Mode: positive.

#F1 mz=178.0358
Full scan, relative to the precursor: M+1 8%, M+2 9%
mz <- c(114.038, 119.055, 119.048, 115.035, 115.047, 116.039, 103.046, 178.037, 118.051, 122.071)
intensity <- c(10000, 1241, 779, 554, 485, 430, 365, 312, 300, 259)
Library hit: sulforaphane; C6H11NOS2; [M+H]+; C[S+]([O-])CCCCN=C=S. Class: Sulfoxides. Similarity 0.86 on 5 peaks. tR 17 s. Collision energy 20.
Peak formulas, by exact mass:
- 114.038: C5H8NS+ from *CCCCN=C=S
- 178.037: C6H12NOS2+ (precursor)

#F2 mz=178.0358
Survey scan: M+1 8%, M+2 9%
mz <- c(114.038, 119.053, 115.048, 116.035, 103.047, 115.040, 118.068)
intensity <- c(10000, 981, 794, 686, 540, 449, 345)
sulforaphane, C6H11NOS2, [M+H]+, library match (level 2). SMILES N(=C=S)CCCC[S+](C)[O-] A positional isomer or stereoisomer could give the same spectrum. Class: Organosulfur compounds / Sulfoxides. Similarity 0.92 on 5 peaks. tR 18 s. Collision energy 20.
Peak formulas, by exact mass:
- 114.038: C5H8NS+ from *CCCCN=C=S
- 118.068: C5H12NS+
- 119.053: C5H11OS+ from *CCCC[S+](C)[O-]

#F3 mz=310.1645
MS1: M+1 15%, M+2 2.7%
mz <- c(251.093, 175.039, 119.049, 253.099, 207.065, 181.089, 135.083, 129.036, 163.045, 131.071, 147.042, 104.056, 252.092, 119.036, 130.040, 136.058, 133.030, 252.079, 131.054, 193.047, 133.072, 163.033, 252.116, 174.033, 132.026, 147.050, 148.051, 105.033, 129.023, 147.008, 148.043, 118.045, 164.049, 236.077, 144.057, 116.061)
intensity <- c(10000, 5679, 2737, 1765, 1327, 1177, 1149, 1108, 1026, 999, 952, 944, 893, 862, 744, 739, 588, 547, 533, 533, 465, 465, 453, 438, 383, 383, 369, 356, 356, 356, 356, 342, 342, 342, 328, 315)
The ion is C16H24NO5+. Likely class: Cinnamic acids and derivatives. Confidence 0.97. tR 18 s. Collision energy 20.
Peak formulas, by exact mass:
- 119.049: C8H7O+
- 131.071: C6H11O3+
- 133.030: C8H5O2+
- 181.089: C13H11N+•
- 207.065: C11H11O4+
- 251.093: C13H15O5+

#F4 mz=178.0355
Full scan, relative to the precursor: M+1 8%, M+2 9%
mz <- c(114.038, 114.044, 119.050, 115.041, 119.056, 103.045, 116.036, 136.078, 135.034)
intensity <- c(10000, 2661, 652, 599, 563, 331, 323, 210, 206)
sulforaphane, C6H11NOS2, [M+H]+, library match (level 2). SMILES C[S+]([O-])CCCCN=C=S. (Organosulfur compounds > Sulfoxides). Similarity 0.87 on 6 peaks. tR 19 s. Collision energy 20.
Peak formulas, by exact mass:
- 114.038: C5H8NS+ from *CCCCN=C=S

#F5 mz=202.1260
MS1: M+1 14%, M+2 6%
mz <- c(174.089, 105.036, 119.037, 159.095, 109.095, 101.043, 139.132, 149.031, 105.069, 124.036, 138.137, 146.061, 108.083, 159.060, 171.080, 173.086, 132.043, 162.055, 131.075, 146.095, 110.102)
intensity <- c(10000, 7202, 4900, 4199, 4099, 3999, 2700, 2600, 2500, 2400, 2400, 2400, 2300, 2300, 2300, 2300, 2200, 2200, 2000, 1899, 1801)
No annotation. tR 19 s. Collision energy 20.

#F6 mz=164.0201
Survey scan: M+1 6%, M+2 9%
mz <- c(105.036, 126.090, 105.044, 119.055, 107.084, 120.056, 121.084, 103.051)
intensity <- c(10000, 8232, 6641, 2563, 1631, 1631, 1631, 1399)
Unknown. tR 20 s. Collision energy 20.

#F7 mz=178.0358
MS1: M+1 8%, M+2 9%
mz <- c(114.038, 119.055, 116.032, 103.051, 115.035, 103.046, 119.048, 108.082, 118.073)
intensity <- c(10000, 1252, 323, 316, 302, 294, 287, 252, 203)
Neutral formula C6H11NOS2 ([M+H]+); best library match sulforaphane, SMILES C[S+]([O-])CCCCN=C=S. Class: Sulfoxides. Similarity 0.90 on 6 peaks. tR 21 s. Collision energy 20.
Peak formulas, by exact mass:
- 114.038: C5H8NS+ from *CCCCN=C=S

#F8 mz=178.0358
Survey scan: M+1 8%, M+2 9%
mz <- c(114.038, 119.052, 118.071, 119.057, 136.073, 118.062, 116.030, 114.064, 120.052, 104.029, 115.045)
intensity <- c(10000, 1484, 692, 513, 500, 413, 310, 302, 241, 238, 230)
[M+H]+ of sulforaphane (C6H11NOS2); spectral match. C[S+]([O-])CCCCN=C=S. Compound class: Organosulfur compounds > Sulfoxides. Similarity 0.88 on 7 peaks. tR 22 s. Collision energy 20.
Peak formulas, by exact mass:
- 114.038: C5H8NS+ from *CCCCN=C=S
- 119.052: C5H11OS+ from *CCCC[S+](C)[O-]

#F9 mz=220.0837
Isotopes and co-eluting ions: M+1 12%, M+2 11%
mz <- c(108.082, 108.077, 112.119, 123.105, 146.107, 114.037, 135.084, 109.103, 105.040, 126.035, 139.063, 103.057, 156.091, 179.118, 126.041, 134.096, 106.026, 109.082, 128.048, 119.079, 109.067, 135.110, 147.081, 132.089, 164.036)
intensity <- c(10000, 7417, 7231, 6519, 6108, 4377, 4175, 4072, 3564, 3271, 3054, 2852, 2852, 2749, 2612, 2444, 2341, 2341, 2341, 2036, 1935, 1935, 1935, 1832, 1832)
No annotation. tR 24 s. Collision energy 20.

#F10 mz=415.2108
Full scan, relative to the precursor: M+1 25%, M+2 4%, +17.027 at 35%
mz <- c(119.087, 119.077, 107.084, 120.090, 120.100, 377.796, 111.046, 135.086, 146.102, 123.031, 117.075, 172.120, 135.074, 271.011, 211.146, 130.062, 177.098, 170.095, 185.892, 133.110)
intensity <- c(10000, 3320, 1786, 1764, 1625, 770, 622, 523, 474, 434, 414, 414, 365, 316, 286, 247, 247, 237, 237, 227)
The ion is C24H31O6+. Confidence 0.91. tR 45 s. Collision energy 20.
Peak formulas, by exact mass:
- 119.087: C9H11+

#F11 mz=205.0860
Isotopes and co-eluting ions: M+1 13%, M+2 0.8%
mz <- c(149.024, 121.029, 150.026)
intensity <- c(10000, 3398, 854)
The ion is C12H13O3+. Confidence 0.99. tR 76 s. Collision energy 20.
Peak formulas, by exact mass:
- 121.029: C7H5O2+
- 149.024: C8H5O3+
Candidates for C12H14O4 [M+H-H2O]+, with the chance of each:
- Monobutyl phthalate, CCCCOC(=O)c1ccccc1C(=O)O, p=0.42
- other, p=0.58

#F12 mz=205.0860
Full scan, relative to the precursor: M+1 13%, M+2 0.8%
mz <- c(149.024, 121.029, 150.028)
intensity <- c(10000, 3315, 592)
The ion is C12H13O3+. Confidence 0.99. tR 76 s. Collision energy 20.
Peak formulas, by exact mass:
- 121.029: C7H5O2+
- 149.024: C8H5O3+
Candidates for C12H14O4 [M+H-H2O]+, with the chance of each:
- Monobutyl phthalate, CCCCOC(=O)c1ccccc1C(=O)O, p=0.42
- other, p=0.58

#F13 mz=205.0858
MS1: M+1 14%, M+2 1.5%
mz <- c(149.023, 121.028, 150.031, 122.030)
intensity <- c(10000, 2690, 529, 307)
The ion is C12H13O3+. Likely class: Benzene and substituted derivatives. Confidence 1.00. tR 77 s. Collision energy 20.
Peak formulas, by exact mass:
- 121.028: C7H5O2+
- 149.023: C8H5O3+

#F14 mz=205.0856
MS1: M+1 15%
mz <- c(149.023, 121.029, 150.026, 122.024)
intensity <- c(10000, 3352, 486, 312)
The ion is C12H13O3+. Confidence 0.99. tR 79 s. Collision energy 20.
Peak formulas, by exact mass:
- 121.029: C7H5O2+
- 149.023: C8H5O3+
Candidates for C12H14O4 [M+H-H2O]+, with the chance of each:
- Monobutyl phthalate, CCCCOC(=O)c1ccccc1C(=O)O, p=0.42
- other, p=0.58

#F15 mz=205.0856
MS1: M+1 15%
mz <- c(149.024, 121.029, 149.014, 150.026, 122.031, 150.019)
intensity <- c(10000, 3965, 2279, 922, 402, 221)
The ion is C12H13O3+. Confidence 0.99. tR 80 s. Collision energy 20.
Peak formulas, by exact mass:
- 121.029: C7H5O2+
- 149.024: C8H5O3+
Candidates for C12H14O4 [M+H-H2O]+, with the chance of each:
- Monobutyl phthalate, CCCCOC(=O)c1ccccc1C(=O)O, p=0.41
- other, p=0.59

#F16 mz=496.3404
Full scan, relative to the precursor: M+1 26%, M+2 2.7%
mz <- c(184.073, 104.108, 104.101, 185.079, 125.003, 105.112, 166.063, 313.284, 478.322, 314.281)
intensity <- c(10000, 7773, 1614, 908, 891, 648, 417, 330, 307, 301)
lysophosphatidylcholine; LPC 16:0; C24H50NO7P; [M+H]+. tR 112 s. Collision energy 20.
Peak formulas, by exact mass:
- 104.108: C5H14NO+
- 166.063: C5H13NO3P+
- 184.073: C5H15NO4P+

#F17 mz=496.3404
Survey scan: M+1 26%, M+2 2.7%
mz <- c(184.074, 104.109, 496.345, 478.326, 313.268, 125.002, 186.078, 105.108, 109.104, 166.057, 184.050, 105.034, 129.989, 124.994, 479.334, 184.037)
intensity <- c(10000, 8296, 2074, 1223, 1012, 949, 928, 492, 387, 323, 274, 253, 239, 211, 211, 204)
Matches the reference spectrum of LPC 16:0: C24H50NO7P, ion [M+H]+. The spectrum gives chain length, not branching or attachment site. (lysophosphatidylcholine). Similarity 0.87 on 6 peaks. tR 112 s. Collision energy 20.
Peak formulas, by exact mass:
- 184.074: C5H15NO4P+
- 496.345: C24H51NO7P+ (precursor)

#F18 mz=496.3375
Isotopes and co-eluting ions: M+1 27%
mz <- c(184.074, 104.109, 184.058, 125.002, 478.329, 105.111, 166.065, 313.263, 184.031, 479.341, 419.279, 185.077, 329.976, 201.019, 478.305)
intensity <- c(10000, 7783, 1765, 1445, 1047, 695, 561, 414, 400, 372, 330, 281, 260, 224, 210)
The ion is C24H51NO7P+. Likely class: Glycerophospholipids. Confidence 0.99. tR 112 s. Collision energy 20.
Peak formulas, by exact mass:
- 166.065: C12H8N+
- 184.074: C5H15NO4P+
- 478.329: C24H49NO6P+

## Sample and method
Listed for the study as a whole: Arabidopsis thaliana, Oryza sativa, Solanum melongena, blank sample
Mass spectrometer: Waters XEVO-G2QTOF
Title: A lipidome atlas in MS-DIAL 4 (Plants study)
Repository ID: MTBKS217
